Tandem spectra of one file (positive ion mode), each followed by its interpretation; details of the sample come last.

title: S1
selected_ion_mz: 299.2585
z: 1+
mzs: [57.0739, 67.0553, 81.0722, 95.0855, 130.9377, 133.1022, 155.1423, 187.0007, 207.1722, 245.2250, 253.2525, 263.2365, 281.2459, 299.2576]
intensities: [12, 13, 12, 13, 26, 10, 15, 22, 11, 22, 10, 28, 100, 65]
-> Likely formula C18H34O3 ([M+H]+, ion C18H35O3+). Likely class: Fatty Acyls. Eluted at 66 s.
Peak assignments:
95.0855: C7H11+
155.1423: C10H19O+
245.2250: C18H29+
253.2525: C17H33O+
263.2365: C18H31O+
281.2459: C18H33O2+
299.2576: precursor
Possible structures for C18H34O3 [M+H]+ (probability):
10-Oxooctadecanoic acid, CCCCCCCCC(=O)CCCCCCCCC(=O)O 0.16
FA 18:1+1O, CCCCCCCCC1OC1CCCCCCCC(=O)O 0.07
9-Oxooctadecanoic acid, CCCCCCCCCC(=O)CCCCCCCC(=O)O 0.04
8-oxo-octadecanoic acid, CCCCCCCCCCC(=O)CCCCCCC(=O)O 0.04
not listed 0.69

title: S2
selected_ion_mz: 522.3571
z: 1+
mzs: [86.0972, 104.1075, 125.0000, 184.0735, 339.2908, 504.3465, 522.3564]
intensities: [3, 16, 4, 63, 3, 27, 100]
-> [M+H]+ of LPC 18:1, C26H52NO7P (rule-based lipid annotation). The chain is known only by its carbons and double bonds. Eluted at 115 s.
Peak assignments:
86.0972: C5H12N+
104.1075: C5H14NO+
125.0000: C2H6O4P+
184.0735: C5H15NO4P+
339.2908: C21H39O3+
504.3465: C26H51NO6P+
522.3564: precursor

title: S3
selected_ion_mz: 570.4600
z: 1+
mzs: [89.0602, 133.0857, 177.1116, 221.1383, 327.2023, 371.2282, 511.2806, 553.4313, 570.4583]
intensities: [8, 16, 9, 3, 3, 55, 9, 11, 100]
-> Likely formula C29H60O9 ([M+NH4]+, ion C29H64NO9+). Likely class: Organooxygen compounds. Eluted at 123 s.
Peak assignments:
89.0602: C4H9O2+
133.0857: C6H13O3+
177.1116: C8H17O4+
221.1383: C10H21O5+
327.2023: C14H31O8+
371.2282: C16H35O9+
553.4313: C29H61O9+
570.4583: precursor
Possible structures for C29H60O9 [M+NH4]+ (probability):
CCCCCCCCCCCC(C)OCCOCCOCCOCCOCCOCCOCCOCCO 0.23
CCCCCCCCCCCCCOCCOCCOCCOCCOCCOCCOCCOCCO 0.06
CCCCCCC(CCCCCC)OCCOCCOCCOCCOCCOCCOCCOCCO (in silico) 0.03
not listed 0.68

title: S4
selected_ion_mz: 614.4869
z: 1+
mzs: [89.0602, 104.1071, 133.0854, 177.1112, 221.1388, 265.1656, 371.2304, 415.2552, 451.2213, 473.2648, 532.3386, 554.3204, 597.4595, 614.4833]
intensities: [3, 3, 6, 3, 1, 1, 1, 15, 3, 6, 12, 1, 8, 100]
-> Composition C31H68NO10+; not identified further. Eluted at 124 s.
Peak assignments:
89.0602: C4H9O2+
133.0854: C6H13O3+
177.1112: C8H17O4+
221.1388: C10H21O5+
265.1656: C12H25O6+
415.2552: C18H39O10+
597.4595: C31H65O10+
614.4833: precursor

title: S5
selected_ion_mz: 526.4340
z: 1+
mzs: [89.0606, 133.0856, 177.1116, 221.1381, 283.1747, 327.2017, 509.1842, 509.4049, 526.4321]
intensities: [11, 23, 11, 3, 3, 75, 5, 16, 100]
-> Likely formula C27H56O8 ([M+NH4]+, ion C27H60NO8+). Likely class: Organooxygen compounds. Eluted at 125 s.
Peak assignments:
283.1747: C12H27O7+
327.2017: C14H31O8+
509.4049: C27H57O8+
526.4321: precursor

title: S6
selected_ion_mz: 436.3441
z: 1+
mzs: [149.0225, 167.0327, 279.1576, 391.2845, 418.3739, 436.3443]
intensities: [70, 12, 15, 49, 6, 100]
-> Likely formula C26H42O4 ([M+NH4]+, ion C26H46NO4+). Likely class: Benzene and substituted derivatives. Eluted at 210 s.
Peak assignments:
149.0225: C8H5O3+
167.0327: C8H7O4+
279.1576: C16H23O4+
391.2845: C24H39O4+
436.3443: precursor

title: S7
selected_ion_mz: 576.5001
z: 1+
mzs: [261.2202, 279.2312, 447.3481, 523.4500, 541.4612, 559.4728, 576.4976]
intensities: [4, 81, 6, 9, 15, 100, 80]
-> Likely formula C36H62O4 ([M+NH4]+, ion C36H66NO4+). Likely class: Fatty Acyls. Eluted at 241 s.
Peak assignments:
261.2202: C18H29O+
279.2312: C18H31O2+
447.3481: C28H47O4+
523.4500: C36H59O2+
541.4612: C36H61O3+
559.4728: C36H63O4+
576.4976: precursor

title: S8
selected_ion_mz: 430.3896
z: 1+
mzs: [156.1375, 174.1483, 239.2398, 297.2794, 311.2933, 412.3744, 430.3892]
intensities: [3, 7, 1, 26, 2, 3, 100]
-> Composition C25H52NO4+; not identified further. Likely class: Fatty Acyls. Eluted at 243 s.
Peak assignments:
156.1375: C9H18NO+
174.1483: C9H20NO2+
297.2794: C19H37O2+
311.2933: C20H39O2+
430.3892: precursor

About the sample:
Preparation in this study: Serum lipid extraction.
Method: LC-QTOF positive mode
Run type: pooled QC
Study: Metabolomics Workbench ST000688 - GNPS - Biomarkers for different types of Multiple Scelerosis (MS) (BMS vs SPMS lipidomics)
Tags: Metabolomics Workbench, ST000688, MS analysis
